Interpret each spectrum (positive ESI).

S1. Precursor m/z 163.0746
163.0746 999 precursor
105.0331 677 C7H5O+ (C3H6O lost)
105.0694 36 C8H9+ (C2H2O2 lost)
135.0802 21
131.0488 21
121.0645 15
Annotation: Ion formula C10H11O2+; adduct and structure open. RT = 640 s

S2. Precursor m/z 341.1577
193.0490 999 C10H9O4+
279.1219 797 C15H19O5+ (C2H6O2 lost)
253.1064 542 C13H17O5+ (C4H8O2 lost)
255.0856 361 C12H15O6+ (C5H10O lost)
149.0229 136 C8H5O3+
167.0332 36
Annotation: C17H25O7+; most likely C17H24O7 as [M+H]+. No structure assigned. Class: Benzene and substituted derivatives. RT = 609 s

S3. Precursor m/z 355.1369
269.0652 999 C12H13O7+ (C5H10O lost)
253.1067 841 C13H17O5+
149.0231 629 C8H5O3+
193.0492 322 C10H9O4+
103.0386 169 C4H7O3+
167.0336 136 C8H7O4+
279.1218 60 C15H19O5+ (C2H4O3 lost)
337.1266 57 C17H21O7+ (H2O lost)
217.0855 48 C13H13O3+
185.0440 31
Annotation: C17H23O8+; most likely C17H22O8 as [M+H]+. No structure assigned. RT = 627 s

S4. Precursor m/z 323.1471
323.1470 999 precursor
149.0229 947 C8H5O3+
207.0645 519 C11H11O4+
189.0541 499 C11H9O3+
163.0385 187 C9H7O3+
247.0956 128 C14H15O4+ (C3H8O2 lost)
283.0802 100
254.2107 92
305.1730 58
186.1486 56
252.1954 53
184.1327 52
263.1245 46
118.0859 44
255.2145 42
130.0858 39
249.1098 39
245.1154 37
217.1212 37
69.0695 35
287.1622 34
291.1195 31
Annotation: Ion formula C17H23O6+; adduct and structure open. RT = 602 s

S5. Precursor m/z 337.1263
193.0489 999 C10H9O4+
337.1272 659 precursor
255.0856 418 C12H15O6+ (C5H6O lost)
145.0855 188 C7H13O3+
73.0644 125 C4H9O+
149.0229 103 C8H5O3+
293.1010 90 C15H17O6+ (C2H4O lost)
203.0697 67 C12H11O3+
83.0487 50 C5H7O+
247.0958 33
127.0749 31
87.0436 23
237.0750 21
Annotation: Ion formula probably C17H21O7+. RT = 614 s

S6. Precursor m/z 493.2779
493.2797 999 precursor
475.2691 940 C28H35N4O3+ (H2O lost)
100.1116 370 C6H14N+
394.1749 251 C22H24N3O4+ (C6H13N lost)
248.1275 186 C14H18NO3+
229.1329 134 C14H17N2O+
376.1645 130 C22H22N3O3+
230.1169 95 C14H16NO2+
149.0230 81 C8H5O3+
329.2216 51 C20H29N2O2+
246.1596 44 C14H20N3O+
375.1794 36
457.2587 31
Annotation: C28H37N4O4+; most likely C28H36N4O4 as [M+H]+. No structure assigned. Class: Benzene and substituted derivatives. RT = 617 s.
Possible structures for C28H36N4O4 [M+H]+ (probability): O=C1NCCCCCCNC(=O)c2cccc(c2)C(=O)NCCCCCCNC(=O)c2cccc1c2: 0.22; O=C1NCCCCCCNC(=O)c2ccc(cc2)C(=O)NCCCCCCNC(=O)c2ccc1cc2: 0.06; something else: 0.72

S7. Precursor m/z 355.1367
193.0491 999 C10H9O4+
293.1013 833 C15H17O6+ (C2H6O2 lost)
255.0856 648 C12H15O6+
210.1485 419
249.0752 284 C13H13O5+
337.1275 284 C17H21O7+ (H2O lost)
211.0209 248
149.0231 193 C8H5O3+
267.0849 163 C13H15O6+ (C4H8O2 lost)
145.0853 99 C7H13O3+
192.1378 82
146.0888 60
127.0748 59 C7H11O2+
73.0643 56 C4H9O+
337.1817 51
83.0490 42 C5H7O+
98.0959 41
209.1636 38
309.1834 35
295.1325 28
129.0908 27
135.0802 26
Annotation: C17H23O8+; most likely C17H22O8 as [M+H]+. No structure assigned. RT = 615 s

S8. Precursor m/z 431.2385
143.0101 999 C2H8O5P+
243.0986 766 C8H20O6P+
241.0830 475 C8H18O6P+
187.0362 445 C4H12O6P+
199.0724 366 C6H16O5P+
297.1456 354 C12H26O6P+
197.0569 293 C6H14O5P+
341.1718 161 C14H30O7P+ (C4H10O2 lost)
98.9838 154 H4O4P+
287.1253 143
295.1300 141
124.9996 131 C2H6O4P+
259.0934 126 C8H20O7P+
169.0255 116 C4H10O5P+
101.0957 113 C6H13O+
81.0695 94 C6H9+
359.1831 93 C14H32O8P+ (C4H8O lost)
315.1577 89
313.1397 82 C12H26O7P+
71.0487 82 C4H7O+
117.0907 77 C6H13O2+
215.0672 70 C6H16O6P+
Annotation: Level 3: related to the [M+H]+ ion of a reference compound, CCCCOCCOP(=O)(OCCOCCCC)OCCOCCC(C)O, with +O (+15.9949 Da). So [M+H]+ of C18H39O9P. The link is tentative. RT = 598 s

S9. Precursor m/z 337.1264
193.0490 999 C10H9O4+
337.1272 609 precursor
255.0856 407 C12H15O6+ (C5H6O lost)
145.0855 194 C7H13O3+
73.0644 142 C4H9O+
149.0229 105 C8H5O3+
293.1011 82 C15H17O6+ (C2H4O lost)
203.0697 70 C12H11O3+
83.0487 51 C5H7O+
247.0955 31
127.0750 30
87.0436 25
207.0645 23
Annotation: Ion formula probably C17H21O7+. RT = 613 s

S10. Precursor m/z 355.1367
269.0650 999 C12H13O7+ (C5H10O lost)
253.1065 845 C13H17O5+
149.0230 644 C8H5O3+
193.0491 353 C10H9O4+
103.0386 167 C4H7O3+
167.0336 146 C8H7O4+
279.1223 68 C15H19O5+ (C2H4O3 lost)
337.1269 58 C17H21O7+ (H2O lost)
217.0849 41 C13H13O3+
185.0441 28
235.0961 23
Annotation: C17H23O8+; most likely C17H22O8 as [M+H]+. No structure assigned. RT = 626 s

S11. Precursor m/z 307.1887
151.0750 999 C9H11O2+
207.1374 524 C13H19O2+
307.1891 370 precursor
189.1269 296 C13H17O+
289.1787 119 C18H25O3+ (H2O lost)
249.1477 75 C15H21O3+ (C3H6O lost)
251.1269 72 C14H19O4+ (C4H8 lost)
231.1371 60 C15H19O2+ (C3H8O2 lost)
123.0801 49 C8H11O+
127.0749 44 C7H11O2+
233.1161 43 C14H17O3+ (C4H10O lost)
213.1265 38
271.1685 36
289.1432 31
247.1314 31
261.1476 27
163.0752 24
109.0644 22
221.1170 21
Annotation: Ion formula C18H27O4+; adduct and structure open. RT = 630 s

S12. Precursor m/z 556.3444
538.3372 999 C29H48NO8+ (H2O lost)
556.3484 752 precursor
230.1379 516 C11H20NO4+
166.1220 315 C10H16NO+
464.3359 251 C27H46NO5+ (C2H4O4 lost)
520.3251 215 C29H46NO7+ (2 H2O lost)
325.1252 172
441.1353 146
244.1537 141 C12H22NO4+
281.1737 124 C16H25O4+
353.1555 121
212.1273 115 C11H18NO3+
155.0700 105 C8H11O3+
502.3148 94 C29H44NO6+ (3 H2O lost)
255.0837 93
482.3456 90 C27H48NO6+ (C2H2O3 lost)
227.0522 88
165.0909 86 C10H13O2+
326.2322 77 C18H32NO4+
109.1008 73 C8H13+
121.1007 63 C9H13+
343.1342 63
Annotation: Ion formula C29H50NO9+; adduct and structure open. RT = 631 s

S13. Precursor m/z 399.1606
399.1613 999 precursor
283.0781 411 C11H16NaO7+
255.0833 408 C10H16NaO6+
157.0492 61 C7H9O4+
185.0785 51 C7H14NaO4+
157.0830 32 C6H14NaO3+
138.9999 27 C4H4NaO4+
167.0674 24 C7H12NaO3+
145.0855 20 C7H13O3+
255.0493 16
99.0071 13
73.0645 11
269.0996 10
381.1670 9
151.0746 8
Annotation: C17H28NaO9+; most likely C17H28O9 as [M+Na]+. No structure assigned. RT = 622 s

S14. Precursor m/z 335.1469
335.1486 999 precursor
159.0436 407 C10H7O2+
275.1267 327 C16H19O4+ (C2H4O2 lost)
317.1391 270
317.1762 264
289.1450 198
235.0955 193 C13H15O4+
289.1773 154
243.1005 149 C15H15O3+ (C3H8O3 lost)
299.1656 135
271.1318 128 C17H19O3+ (CH2O2 + H2O lost)
257.1156 126 C16H17O3+ (C2H6O3 lost)
271.1694 120
229.1215 110 C15H17O2+
201.0909 108 C13H13O2+
247.1308 108
275.1636 107
243.1363 106 C16H19O2+ (C2H4O4 lost)
207.1009 103 C12H15O3+
217.0851 100 C13H13O3+
175.0750 98 C11H11O2+
215.1060 96 C14H15O2+
Annotation: Ion formula C18H23O6+; adduct and structure open. RT = 605 s

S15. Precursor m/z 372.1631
193.0493 999 C10H9O4+
293.1007 951 C15H17O6+ (C2H9NO2 lost)
255.0859 800 C12H15O6+
337.1286 750
340.1266 247
354.1733 239
309.1684 204
337.1654 196
295.1555 126
291.1606 116
279.1209 111 C15H19O5+ (C2H7NO3 lost)
115.8912 110
88.9631 107
278.9398 104
97.0434 98
180.2330 97
91.9276 89
Annotation: C17H26NO8+; most likely C17H22O8 as [M+NH4]+. No structure assigned. RT = 615 s

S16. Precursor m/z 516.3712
133.0855 999 C6H13O3+
75.0437 424 C3H7O2+
191.1273 293 C9H19O4+
115.0750 264 C6H11O2+
117.0906 232 C6H13O2+
498.3207 215
59.0488 186 C3H7O+
173.1169 149 C9H17O3+
57.0331 148 C3H5O+
266.1747 107 C15H24NO3+
99.0798 75 C6H11O+
73.0280 63 C3H5O2+
175.1324 59 C9H19O3+
249.1688 50 C12H25O5+
91.0386 48 C3H7O3+
231.1596 41
97.0646 40 C6H9O+
89.0592 39
117.0542 39
147.1008 35
103.0751 34
131.0699 31
Annotation: C24H54NO10+; most likely C24H50O10 as [M+NH4]+. No structure assigned. RT = 624 s

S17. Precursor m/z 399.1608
399.1613 999 precursor
283.0781 450 C11H16NaO7+
255.0832 406 C10H16NaO6+
157.0491 64 C7H9O4+
185.0784 54 C7H14NaO4+
157.0829 34 C6H14NaO3+
138.9999 28 C4H4NaO4+
167.0676 28 C7H12NaO3+
145.0856 24 C7H13O3+
255.0492 18
73.0644 17
99.0074 10
269.0971 9
Annotation: C17H28NaO9+; most likely C17H28O9 as [M+Na]+. No structure assigned. RT = 623 s

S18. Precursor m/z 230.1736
198.1483 999 C11H20NO2+ (CH4O lost)
114.0545 437 C5H8NO2+
129.0542 249 C6H9O3+
230.1750 108 precursor
85.1007 98 C6H13+
101.0592 87 C5H9O2+
102.1272 80 C6H16N+
86.0595 31
170.1534 30
Annotation: C12H24NO3+; most likely C12H23NO3 as [M+H]+. No structure assigned. RT = 619 s

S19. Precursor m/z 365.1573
193.0124 999 C9H5O5+
279.0852 561 C14H15O6+ (C5H10O lost)
365.1575 341 precursor
69.0694 157 C5H9+
211.0229 91 C9H7O6+
87.0799 66 C5H11O+
261.0746 46 C14H13O5+
243.0644 45
105.0905 32
347.1844 29
Annotation: Ion formula probably C19H25O7+. RT = 617 s

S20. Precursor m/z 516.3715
133.0855 999 C6H13O3+
75.0436 382 C3H7O2+
117.0904 249 C6H13O2+
115.0747 203 C6H11O2+
59.0488 191 C3H7O+
191.1271 176 C9H19O4+
129.0905 167 C7H13O2+
173.1170 154 C9H17O3+
57.0331 127 C3H5O+
89.0593 82 C4H9O2+
99.0800 75 C6H11O+
91.0386 71 C3H7O3+
73.0279 65 C3H5O2+
498.3187 62
175.1323 58 C9H19O3+
266.1743 50 C15H24NO3+
97.0642 47 C6H9O+
231.1591 41 C12H23O4+
498.2425 39
113.0594 35
307.2111 34
131.0697 33
Annotation: C24H54NO10+; most likely C24H50O10 as [M+NH4]+. No structure assigned. RT = 635 s

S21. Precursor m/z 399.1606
399.1617 999 precursor
283.0781 494 C11H16NaO7+
255.0833 117 C10H16NaO6+
185.0780 61 C7H14NaO4+
157.0487 13
353.1780 12
381.1725 11
255.0492 10
Annotation: C17H28NaO9+; most likely C17H28O9 as [M+Na]+. No structure assigned. RT = 605 s

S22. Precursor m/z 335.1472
159.0438 999 C10H7O2+
335.1463 467 precursor
201.0905 226 C13H13O2+
317.1735 156
219.1009 144 C13H15O3+
247.0956 138 C14H15O4+ (C4H8O2 lost)
89.0593 119 C4H9O2+
173.0957 113 C12H13O+
289.1795 109
289.1423 92 C17H21O4+ (CH2O2 lost)
317.1380 89 C18H21O5+ (H2O lost)
245.1167 71 C15H17O3+ (C3H6O3 lost)
275.1262 68 C16H19O4+ (C2H4O2 lost)
271.1682 66
273.1111 64 C16H17O4+ (C2H6O2 lost)
299.1631 62
257.1164 56 C16H17O3+ (C2H6O3 lost)
243.1377 53 C16H19O2+ (C2H4O4 lost)
271.1323 48 C17H19O3+ (CH2O2 + H2O lost)
229.0855 45 C14H13O3+
275.1650 45
229.1208 44 C15H17O2+
Annotation: Ion formula C18H23O6+; adduct and structure open. RT = 596 s

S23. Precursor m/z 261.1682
129.0542 999 C6H9O3+
161.0804 997 C7H13O4+
143.0698 583 C7H11O3+
147.0646 428 C6H11O4+
115.0749 400 C6H11O2+
83.0851 394 C6H11+
111.0436 226 C6H7O2+
211.1323 131 C12H19O3+ (CH6O2 lost)
243.1367 119
101.0592 94 C5H9O2+
243.0997 81
219.1370 80
201.1267 71
215.1425 71
201.0903 66
215.1054 63
147.0549 62
141.0907 60 C8H13O2+
229.1432 60 C12H21O4+ (CH4O lost)
101.0956 59 C6H13O+
97.0642 52 C6H9O+
55.0539 48 C4H7+
Annotation: C13H25O5+; most likely C13H24O5 as [M+H]+. No structure assigned. RT = 633 s.
Possible structures for C13H24O5 [M+H]+ (probability): 6-O-(6-hydroxyhexyl) 1-O-methyl hexanedioate, COC(=O)CCCCC(=O)OCCCCCCO: 0.10; something else: 0.90

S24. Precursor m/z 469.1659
469.1649 999 precursor
353.0834 515 C14H18NaO9+
255.0833 416 C10H16NaO6+
353.1547 212 C16H26NaO7+
295.1165 87 C15H19O6+
193.0489 58 C10H9O4+
237.0728 43 C10H14NaO5+
138.9999 38 C4H4NaO4+
157.0834 33 C6H14NaO3+
424.2075 26
356.1840 21
149.0230 18
157.0490 14
207.0653 13
161.0949 11
159.0643 10
189.0534 10
Annotation: C20H30NaO11+; most likely C20H30O11 as [M+Na]+. No structure assigned. Class: Carboxylic acids and derivatives. RT = 637 s

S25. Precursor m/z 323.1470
323.1479 999 precursor
149.0229 837 C8H5O3+
207.0646 621 C11H11O4+
189.0541 312 C11H9O3+
247.0958 99 C14H15O4+ (C3H8O2 lost)
217.0851 56 C13H13O3+
193.0488 45 C10H9O4+
263.1257 42
305.1749 42
249.1101 31
305.1380 30
291.1220 30
209.0799 29
231.1005 27
245.1169 25
255.0847 25
287.1647 24
259.1314 22
59.0488 21
277.1407 18
245.1528 18
247.1300 17
Annotation: Ion formula C17H23O6+; adduct and structure open. RT = 606 s

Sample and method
Source given for the study: environmental samples
MS platform: LTQ Orbitrap Elite
Extract: solid phase extraction, PPL 200 mg
Material: bulk seawater dissolved organic matter
Dataset: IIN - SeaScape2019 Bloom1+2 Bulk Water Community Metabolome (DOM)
Tags: Exometabolome, DOM, non-targeted Metabolomics, Ocean Community Metabolome
MassIVE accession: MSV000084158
